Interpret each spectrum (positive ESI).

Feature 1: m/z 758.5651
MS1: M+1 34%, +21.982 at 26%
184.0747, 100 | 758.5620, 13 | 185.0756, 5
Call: [M+H]+ of PC 34:2, C42H80NO8P (rule-based lipid annotation). Only the total of carbons and double bonds is known. Elutes at 5.0 min. Energy setting: 20.
Peaks:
m/z 758.5620 C42H81NO8P+ (precursor)
m/z 184.0747 C12H10NO+

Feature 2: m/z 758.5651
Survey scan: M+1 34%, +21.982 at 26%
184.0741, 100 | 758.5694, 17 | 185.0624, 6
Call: Level 3: PC 34:2 | C42H80NO8P | [M+H]+. Elutes at 5.0 min. Energy setting: 20.
Peaks:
m/z 758.5694 C42H81NO8P+ (precursor)
m/z 184.0741 C5H15NO4P+

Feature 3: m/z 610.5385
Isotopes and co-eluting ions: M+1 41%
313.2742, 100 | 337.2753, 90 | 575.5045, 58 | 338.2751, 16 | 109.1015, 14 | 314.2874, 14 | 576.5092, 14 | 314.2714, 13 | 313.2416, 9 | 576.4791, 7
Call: [M+NH4]+ of DG 16:0_18:2, C37H68O5 (rule-based lipid annotation). Elutes at 5.0 min. Energy setting: 20.
Peaks:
m/z 575.5045 C37H67O4+
m/z 337.2753 C21H37O3+
m/z 313.2742 C19H37O3+
m/z 109.1015 C8H13+

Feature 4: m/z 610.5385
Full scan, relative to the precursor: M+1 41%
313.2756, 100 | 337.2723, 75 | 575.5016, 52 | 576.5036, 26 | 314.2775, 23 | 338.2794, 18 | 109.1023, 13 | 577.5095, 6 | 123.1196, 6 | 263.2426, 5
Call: [M+NH4]+ of DG 16:0_18:2, C37H68O5 (rule-based lipid annotation). Elutes at 5.0 min. Energy setting: 20.
Peaks:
m/z 575.5016 C37H67O4+
m/z 337.2723 C21H37O3+
m/z 313.2756 C19H37O3+
m/z 109.1023 C8H13+

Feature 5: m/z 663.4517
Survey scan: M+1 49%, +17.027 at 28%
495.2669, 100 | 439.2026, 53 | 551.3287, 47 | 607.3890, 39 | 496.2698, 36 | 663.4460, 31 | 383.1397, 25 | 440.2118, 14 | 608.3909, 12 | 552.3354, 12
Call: [M+H]+ of Tris(2,4-di-tert-butylphenyl)phosphate (C42H63O4P); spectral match. CC(C)(C)c1ccc(OP(=O)(Oc2ccc(C(C)(C)C)cc2C(C)(C)C)Oc2ccc(C(C)(C)C)cc2C(C)(C)C)c(C(C)(C)C)c1. Elutes at 5.0 min. Energy setting: 20.
Peaks:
m/z 663.4460 C42H64O4P+ (precursor)
m/z 607.3890 C38H56O4P+
m/z 552.3354 C34H49O4P+•
m/z 551.3287 C34H48O4P+
m/z 495.2669 C30H40O4P+
m/z 440.2118 C26H33O4P+•
m/z 439.2026 C26H32O4P+
m/z 383.1397 C22H24O4P+

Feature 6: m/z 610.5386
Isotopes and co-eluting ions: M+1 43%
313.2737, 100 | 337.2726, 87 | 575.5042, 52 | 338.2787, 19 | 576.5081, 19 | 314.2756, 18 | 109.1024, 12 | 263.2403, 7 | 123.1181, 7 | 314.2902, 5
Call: Level 3: DG 16:0_18:2 | C37H68O5 | [M+NH4]+. Elutes at 5.1 min. Energy setting: 20.
Peaks:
m/z 575.5042 C37H67O4+
m/z 337.2726 C21H37O3+
m/z 313.2737 C19H37O3+

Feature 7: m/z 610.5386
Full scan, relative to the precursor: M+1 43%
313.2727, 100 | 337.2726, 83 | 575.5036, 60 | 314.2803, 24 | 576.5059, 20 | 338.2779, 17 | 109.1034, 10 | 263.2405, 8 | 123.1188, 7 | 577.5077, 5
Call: Level 3: DG 16:0_18:2 | C37H68O5 | [M+NH4]+. Elutes at 5.1 min. Energy setting: 20.
Peaks:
m/z 575.5036 C37H67O4+
m/z 337.2726 C21H37O3+
m/z 313.2727 C19H37O3+

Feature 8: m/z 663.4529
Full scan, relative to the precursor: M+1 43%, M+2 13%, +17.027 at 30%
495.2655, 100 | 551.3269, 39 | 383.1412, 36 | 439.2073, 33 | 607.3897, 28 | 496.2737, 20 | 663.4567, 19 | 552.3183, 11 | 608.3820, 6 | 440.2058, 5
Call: Formula C42H63O4P, ion [M+H]+. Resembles Tris(2,4-di-tert-butylphenyl)phosphate (CC(C)(C)c1ccc(OP(=O)(Oc2ccc(C(C)(C)C)cc2C(C)(C)C)Oc2ccc(C(C)(C)C)cc2C(C)(C)C)c(C(C)(C)C)c1) but not peak for peak; possibly an isomer. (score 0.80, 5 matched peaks). Elutes at 5.1 min. Energy setting: 20.
Peaks:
m/z 663.4567 C42H64O4P+ (precursor)
m/z 607.3897 C38H56O4P+
m/z 551.3269 C34H48O4P+
m/z 495.2655 C30H40O4P+
m/z 383.1412 C22H24O4P+

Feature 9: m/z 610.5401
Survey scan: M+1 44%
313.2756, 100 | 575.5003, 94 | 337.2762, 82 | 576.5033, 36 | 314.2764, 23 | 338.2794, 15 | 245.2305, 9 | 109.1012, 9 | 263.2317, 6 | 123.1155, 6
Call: Fragments are those of a diacylglycerol. Mass fits DG 16:0_18:2, C37H68O5, as [M+NH4]+. Elutes at 5.1 min. Energy setting: 20.
Peaks:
m/z 575.5003 C37H67O4+
m/z 337.2762 C21H37O3+
m/z 313.2756 C19H37O3+
m/z 109.1012 C8H13+

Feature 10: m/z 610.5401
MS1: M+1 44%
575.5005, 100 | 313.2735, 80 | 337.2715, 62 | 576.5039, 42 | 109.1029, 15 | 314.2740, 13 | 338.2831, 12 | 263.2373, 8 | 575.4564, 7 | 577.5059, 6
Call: diacylglycerol; DG 16:0_18:2; C37H68O5; [M+NH4]+. Double-bond positions are not determined. Elutes at 5.1 min. Energy setting: 20.
Peaks:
m/z 575.5005 C37H67O4+
m/z 337.2715 C21H37O3+
m/z 313.2735 C19H37O3+
m/z 263.2373 C18H31O+

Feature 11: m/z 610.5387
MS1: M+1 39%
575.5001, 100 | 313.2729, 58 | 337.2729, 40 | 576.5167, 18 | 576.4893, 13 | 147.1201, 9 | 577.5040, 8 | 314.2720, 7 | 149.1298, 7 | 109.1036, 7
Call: diacylglycerol; DG 16:0_18:2; C37H68O5; [M+NH4]+. Chain lengths come from the fragments; sn-positions and double-bond positions are open. Elutes at 5.1 min. Energy setting: 20.
Peaks:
m/z 575.5001 C37H67O4+
m/z 337.2729 C21H37O3+
m/z 313.2729 C19H37O3+

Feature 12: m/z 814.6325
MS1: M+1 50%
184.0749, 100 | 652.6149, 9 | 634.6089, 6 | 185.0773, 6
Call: Fragments are those of a phosphatidylcholine. Mass fits PC 38:2, C46H88NO8P, as [M+H]+. Elutes at 5.2 min. Energy setting: 20.
Peaks:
m/z 184.0749 C12H10NO+

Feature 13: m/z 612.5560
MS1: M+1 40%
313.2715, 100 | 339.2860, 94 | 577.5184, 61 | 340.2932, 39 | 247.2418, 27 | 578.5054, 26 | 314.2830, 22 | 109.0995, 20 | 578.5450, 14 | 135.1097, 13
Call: The ion is C37H74NO5+. Likely class: Glycerolipids. Confidence 1.00. Elutes at 5.4 min. Energy setting: 20.
Peaks:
m/z 577.5184 C37H69O4+
m/z 314.2830 C22H36N+
m/z 313.2715 C19H37O3+
m/z 247.2418 C18H31+

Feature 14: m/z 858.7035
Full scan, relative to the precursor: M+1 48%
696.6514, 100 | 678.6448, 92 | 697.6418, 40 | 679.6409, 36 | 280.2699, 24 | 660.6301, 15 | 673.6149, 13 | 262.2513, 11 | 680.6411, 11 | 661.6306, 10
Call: C49H96NO10+; most likely C49H95NO10 as [M+H]+. No structure assigned. Confidence 0.95. Elutes at 5.5 min. Energy setting: 20.
Peaks:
m/z 697.6418 C46H83NO3+•
m/z 696.6514 C43H86NO5+
m/z 679.6409 C47H83O2+
m/z 661.6306 C47H81O+
m/z 660.6301 C43H82NO3+
m/z 262.2513 C18H32N+

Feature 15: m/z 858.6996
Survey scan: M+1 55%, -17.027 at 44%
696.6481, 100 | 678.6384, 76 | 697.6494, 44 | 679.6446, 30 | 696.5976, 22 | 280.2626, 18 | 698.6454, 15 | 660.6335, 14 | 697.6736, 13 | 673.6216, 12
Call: C49H96NO10+; most likely C49H95NO10 as [M+H]+. No structure assigned. Likely class: Sphingolipids. Confidence 0.94. Elutes at 5.5 min. Energy setting: 20.
Peaks:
m/z 698.6454 C46H84NO3+
m/z 696.6481 C43H86NO5+
m/z 678.6384 C43H84NO4+
m/z 660.6335 C43H82NO3+
m/z 280.2626 C18H34NO+

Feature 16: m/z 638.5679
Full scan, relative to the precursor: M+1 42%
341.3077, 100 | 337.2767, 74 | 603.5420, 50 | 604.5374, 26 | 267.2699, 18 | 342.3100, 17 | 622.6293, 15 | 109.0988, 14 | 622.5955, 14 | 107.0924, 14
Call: The ion is C39H76NO5+. Likely class: Glycerolipids. Confidence 0.95. Elutes at 5.6 min. Energy setting: 20.
Peaks:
m/z 341.3077 C24H39N+•
m/z 337.2767 C24H35N+•
m/z 267.2699 C18H35O+

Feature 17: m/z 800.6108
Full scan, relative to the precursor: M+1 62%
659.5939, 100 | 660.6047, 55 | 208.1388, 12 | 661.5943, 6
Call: Fragments are those of a phosphatidylethanolamine. Mass fits PE 40:2, C45H86NO8P, as [M+H]+. Only the total of carbons and double bonds is known. Elutes at 5.6 min. Energy setting: 20.
Peaks:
m/z 660.6047 C39H83NO4P+
m/z 659.5939 C43H79O4+

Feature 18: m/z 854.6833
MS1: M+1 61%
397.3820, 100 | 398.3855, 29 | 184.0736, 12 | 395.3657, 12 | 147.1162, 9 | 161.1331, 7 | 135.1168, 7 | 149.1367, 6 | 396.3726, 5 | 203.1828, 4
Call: Level 3: C53H88O7 | [M+NH4]+ | *OCC1OC(OC2CCC3(C)C(=CCC4C3CCC3(C)C(C(C)CCC(CC)C(C)C)CCC43)C2)C(O)C(O)C1O with * = one 18:3 acyl chain or isomer. Double-bond position and branching are not determined. Elutes at 5.6 min. Energy setting: 20.
Peaks:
m/z 397.3820 C29H49+
m/z 395.3657 C29H47+
m/z 161.1331 C12H17+
m/z 147.1162 C11H15+
m/z 135.1168 C10H15+

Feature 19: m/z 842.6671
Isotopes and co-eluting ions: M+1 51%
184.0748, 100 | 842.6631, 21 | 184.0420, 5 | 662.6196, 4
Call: C48H93NO8P+; most likely C48H92NO8P as [M+H]+. No structure assigned. Confidence 0.98. Elutes at 5.6 min. Energy setting: 20.
Peaks:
m/z 842.6631 C48H93NO8P+ (precursor)
m/z 184.0748 C12H10NO+

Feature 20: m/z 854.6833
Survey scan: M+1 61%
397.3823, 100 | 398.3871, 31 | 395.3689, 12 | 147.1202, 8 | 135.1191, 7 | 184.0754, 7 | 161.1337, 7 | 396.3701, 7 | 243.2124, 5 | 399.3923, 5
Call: C53H92NO7+; most likely C53H88O7 as [M+NH4]+. No structure assigned. Confidence 0.93. Elutes at 5.6 min. Energy setting: 20.
Peaks:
m/z 397.3823 C29H49+
m/z 395.3689 C29H47+
m/z 243.2124 C18H27+
m/z 184.0754 C12H10NO+
Chance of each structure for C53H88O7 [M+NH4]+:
CCCCCC=CCC=CCC=CCCCCC(=O)OCC1OC(OC2CCC3(C)C(=CCC4C3CCC3(C)C(C(C)CCC(CC)C(C)C)CCC43)C2)C(O)C(O)C1O (in silico): 15%
none of these: 85%

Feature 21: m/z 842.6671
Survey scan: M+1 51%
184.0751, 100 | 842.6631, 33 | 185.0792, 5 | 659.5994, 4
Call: C48H93NO8P+; most likely C48H92NO8P as [M+H]+. No structure assigned. Likely class: Glycerophospholipids. Confidence 0.98. Elutes at 5.6 min. Energy setting: 20.
Peaks:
m/z 842.6631 C48H93NO8P+ (precursor)
m/z 659.5994 C43H79O4+
m/z 184.0751 C12H10NO+

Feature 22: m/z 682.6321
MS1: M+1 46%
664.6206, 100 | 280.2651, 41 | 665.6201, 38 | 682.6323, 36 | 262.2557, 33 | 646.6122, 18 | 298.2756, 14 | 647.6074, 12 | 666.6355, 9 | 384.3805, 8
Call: C42H84NO5+; most likely C42H83NO5 as [M+H]+. No structure assigned. Likely class: Sphingolipids. Confidence 0.99. Elutes at 5.7 min. Energy setting: 20.
Peaks:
m/z 682.6323 C42H84NO5+ (precursor)
m/z 664.6206 C42H82NO4+
m/z 646.6122 C42H80NO3+
m/z 298.2756 C18H36NO2+
m/z 280.2651 C18H34NO+

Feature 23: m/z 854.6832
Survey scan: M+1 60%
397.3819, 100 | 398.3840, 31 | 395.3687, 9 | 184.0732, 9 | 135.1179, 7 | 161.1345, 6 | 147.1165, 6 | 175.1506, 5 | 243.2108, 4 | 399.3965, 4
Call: *OCC1OC(OC2CCC3(C)C(=CCC4C3CCC3(C)C(C(C)CCC(CC)C(C)C)CCC43)C2)C(O)C(O)C1O with * = one 18:3 acyl chain, C53H88O7, [M+NH4]+ (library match). Elutes at 5.7 min. Energy setting: 20.
Peaks:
m/z 397.3819 C29H49+
m/z 395.3687 C29H47+
m/z 243.2108 C18H27+
m/z 147.1165 C11H15+
m/z 135.1179 C10H15+

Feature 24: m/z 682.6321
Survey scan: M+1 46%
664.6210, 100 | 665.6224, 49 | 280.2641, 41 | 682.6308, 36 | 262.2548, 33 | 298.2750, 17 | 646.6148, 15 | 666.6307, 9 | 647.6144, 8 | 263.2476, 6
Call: C42H84NO5+; most likely C42H83NO5 as [M+H]+. No structure assigned. Likely class: Sphingolipids. Confidence 0.98. Elutes at 5.7 min. Energy setting: 20.
Peaks:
m/z 682.6308 C42H84NO5+ (precursor)
m/z 664.6210 C42H82NO4+
m/z 646.6148 C42H80NO3+
m/z 298.2750 C18H36NO2+
m/z 280.2641 C18H34NO+
m/z 262.2548 C18H32N+

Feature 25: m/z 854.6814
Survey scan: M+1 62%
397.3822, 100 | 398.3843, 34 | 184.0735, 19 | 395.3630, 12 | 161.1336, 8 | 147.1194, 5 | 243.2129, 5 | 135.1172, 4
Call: C53H92NO7+; most likely C53H88O7 as [M+NH4]+. No structure assigned. Confidence 0.72. Elutes at 5.7 min. Energy setting: 20.
Peaks:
m/z 397.3822 C29H49+
m/z 184.0735 C9H12O4+•
m/z 161.1336 C12H17+
m/z 135.1172 C10H15+
Chance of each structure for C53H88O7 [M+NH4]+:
CCCCCC=CCC=CCC=CCCCCC(=O)OCC1OC(OC2CCC3(C)C(=CCC4C3CCC3(C)C(C(C)CCC(CC)C(C)C)CCC43)C2)C(O)C(O)C1O (in silico): 10%
none of these: 90%

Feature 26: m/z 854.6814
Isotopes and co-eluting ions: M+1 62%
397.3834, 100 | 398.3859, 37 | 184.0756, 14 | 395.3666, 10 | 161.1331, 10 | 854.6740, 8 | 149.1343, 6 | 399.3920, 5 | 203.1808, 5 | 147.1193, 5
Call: C53H92NO7+; most likely C53H88O7 as [M+NH4]+. No structure assigned. Likely class: Steroids and steroid derivatives. Confidence 0.94. Elutes at 5.7 min. Energy setting: 20.
Peaks:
m/z 397.3834 C29H49+
m/z 395.3666 C29H47+
m/z 203.1808 C15H23+
m/z 184.0756 C12H10NO+
m/z 161.1331 C12H17+
Chance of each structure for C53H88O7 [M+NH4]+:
CCCCCC=CCC=CCC=CCCCCC(=O)OCC1OC(OC2CCC3(C)C(=CCC4C3CCC3(C)C(C(C)CCC(CC)C(C)C)CCC43)C2)C(O)C(O)C1O (in silico): 15%
none of these: 85%

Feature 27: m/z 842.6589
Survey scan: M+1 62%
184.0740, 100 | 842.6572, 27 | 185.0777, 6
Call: Fragments are those of a phosphatidylcholine. Mass fits PC 40:2, C48H92NO8P, as [M+H]+. Elutes at 5.7 min. Energy setting: 20.
Peaks:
m/z 842.6572 C48H93NO8P+ (precursor)
m/z 184.0740 C5H15NO4P+

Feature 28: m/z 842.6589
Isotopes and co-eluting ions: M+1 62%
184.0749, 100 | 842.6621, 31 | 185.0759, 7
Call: PC 40:2, C48H92NO8P, [M+H]+; phosphatidylcholine by its class-specific fragments. Elutes at 5.7 min. Energy setting: 20.
Peaks:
m/z 842.6621 C48H93NO8P+ (precursor)
m/z 184.0749 C12H10NO+

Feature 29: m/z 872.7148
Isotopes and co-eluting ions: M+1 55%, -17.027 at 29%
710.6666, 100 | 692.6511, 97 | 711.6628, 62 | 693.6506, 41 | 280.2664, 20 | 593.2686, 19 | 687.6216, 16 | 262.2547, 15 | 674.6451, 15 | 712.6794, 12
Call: C50H98NO10+; most likely C50H97NO10 as [M+H]+. No structure assigned. Likely class: Sphingolipids. Confidence 0.97. Elutes at 5.7 min. Energy setting: 20.
Peaks:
m/z 712.6794 C44H90NO5+
m/z 711.6628 C48H87O3+
m/z 710.6666 C44H88NO5+
m/z 693.6506 C48H85O2+
m/z 692.6511 C44H86NO4+
m/z 674.6451 C44H84NO3+
m/z 262.2547 C18H32N+

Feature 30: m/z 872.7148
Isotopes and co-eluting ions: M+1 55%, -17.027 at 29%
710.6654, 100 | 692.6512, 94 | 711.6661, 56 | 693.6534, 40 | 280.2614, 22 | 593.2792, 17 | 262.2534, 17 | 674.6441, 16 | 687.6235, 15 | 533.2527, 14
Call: C50H98NO10+; most likely C50H97NO10 as [M+H]+. No structure assigned. Likely class: Sphingolipids. Confidence 0.98. Elutes at 5.7 min. Energy setting: 20.
Peaks:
m/z 711.6661 C48H87O3+
m/z 710.6654 C44H88NO5+
m/z 692.6512 C44H86NO4+
m/z 674.6441 C44H84NO3+
m/z 262.2534 C18H32N+

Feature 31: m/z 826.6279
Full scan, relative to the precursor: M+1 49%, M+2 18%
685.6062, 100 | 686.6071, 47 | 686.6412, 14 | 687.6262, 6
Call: Fragments are those of a phosphatidylethanolamine. Mass fits PE 42:3, C47H88NO8P, as [M+H]+. Elutes at 5.7 min. Energy setting: 20.
Peaks:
m/z 687.6262 C45H83O4+

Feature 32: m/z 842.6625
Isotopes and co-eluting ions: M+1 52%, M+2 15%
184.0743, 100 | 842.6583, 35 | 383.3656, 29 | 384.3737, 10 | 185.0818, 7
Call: Fragments are those of a phosphatidylcholine. Mass fits PC 40:2, C48H92NO8P, as [M+H]+. Elutes at 5.8 min. Energy setting: 20.
Peaks:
m/z 842.6583 C48H93NO8P+ (precursor)
m/z 383.3656 C28H47+
m/z 185.0818 C9H13O4+
m/z 184.0743 C5H15NO4P+

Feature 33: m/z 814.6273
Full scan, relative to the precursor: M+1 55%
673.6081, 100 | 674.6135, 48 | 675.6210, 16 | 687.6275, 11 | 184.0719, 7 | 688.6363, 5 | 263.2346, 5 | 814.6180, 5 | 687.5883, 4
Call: The ion is C46H89NO8P+. Likely class: Glycerophospholipids. Confidence 0.98. Elutes at 5.8 min. Energy setting: 20.
Peaks:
m/z 687.6275 C45H83O4+

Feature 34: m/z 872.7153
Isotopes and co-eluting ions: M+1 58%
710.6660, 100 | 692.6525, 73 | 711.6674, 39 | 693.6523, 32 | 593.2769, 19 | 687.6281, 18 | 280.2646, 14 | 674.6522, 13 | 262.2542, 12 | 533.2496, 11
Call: C50H98NO10+; most likely C50H97NO10 as [M+H]+. No structure assigned. Confidence 0.95. Elutes at 5.8 min. Energy setting: 20.
Peaks:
m/z 710.6660 C44H88NO5+
m/z 693.6523 C48H85O2+
m/z 692.6525 C44H86NO4+
m/z 280.2646 C18H34NO+
m/z 262.2542 C18H32N+

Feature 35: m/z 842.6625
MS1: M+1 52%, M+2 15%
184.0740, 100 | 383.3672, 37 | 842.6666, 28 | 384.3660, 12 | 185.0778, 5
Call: Level 3: PC 40:2 | C48H92NO8P | [M+H]+. Elutes at 5.8 min. Energy setting: 20.
Peaks:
m/z 842.6666 C48H93NO8P+ (precursor)
m/z 383.3672 C28H47+
m/z 184.0740 C5H15NO4P+

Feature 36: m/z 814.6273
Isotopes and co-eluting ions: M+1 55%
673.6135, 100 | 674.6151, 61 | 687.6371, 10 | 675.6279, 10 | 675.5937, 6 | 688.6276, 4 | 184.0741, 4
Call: Level 3: PE 41:2 | C46H88NO8P | [M+H]+. Elutes at 5.8 min. Energy setting: 20.
Peaks:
m/z 675.6279 C44H83O4+
m/z 675.5937 C43H79O5+
m/z 673.6135 C44H81O4+

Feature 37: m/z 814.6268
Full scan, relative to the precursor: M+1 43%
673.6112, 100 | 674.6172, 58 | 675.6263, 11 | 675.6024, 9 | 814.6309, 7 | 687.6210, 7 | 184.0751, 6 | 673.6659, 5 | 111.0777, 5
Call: The ion is C46H89NO8P+. Likely class: Glycerophospholipids. Confidence 0.98. Elutes at 5.8 min. Energy setting: 20.
Peaks:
m/z 814.6309 C46H89NO8P+ (precursor)
m/z 675.6263 C44H83O4+
m/z 675.6024 C40H84O5P+
m/z 674.6172 C40H85NO4P+
m/z 673.6112 C44H81O4+
m/z 184.0751 C12H10NO+

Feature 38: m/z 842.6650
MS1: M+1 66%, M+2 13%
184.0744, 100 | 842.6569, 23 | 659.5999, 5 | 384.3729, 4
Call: PC 40:2, C48H92NO8P, [M+H]+; phosphatidylcholine by its class-specific fragments. Elutes at 5.9 min. Energy setting: 20.
Peaks:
m/z 842.6569 C48H93NO8P+ (precursor)
m/z 659.5999 C43H79O4+

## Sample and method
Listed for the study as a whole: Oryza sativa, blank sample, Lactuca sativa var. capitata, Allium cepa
Instrument: Waters Xevo G2 Q-Tof
This injection: tissue: leaf, stem; organism: Helianthus annuus; growth med: soil (promix and vermiculite); cultivar: Good smile
Dataset: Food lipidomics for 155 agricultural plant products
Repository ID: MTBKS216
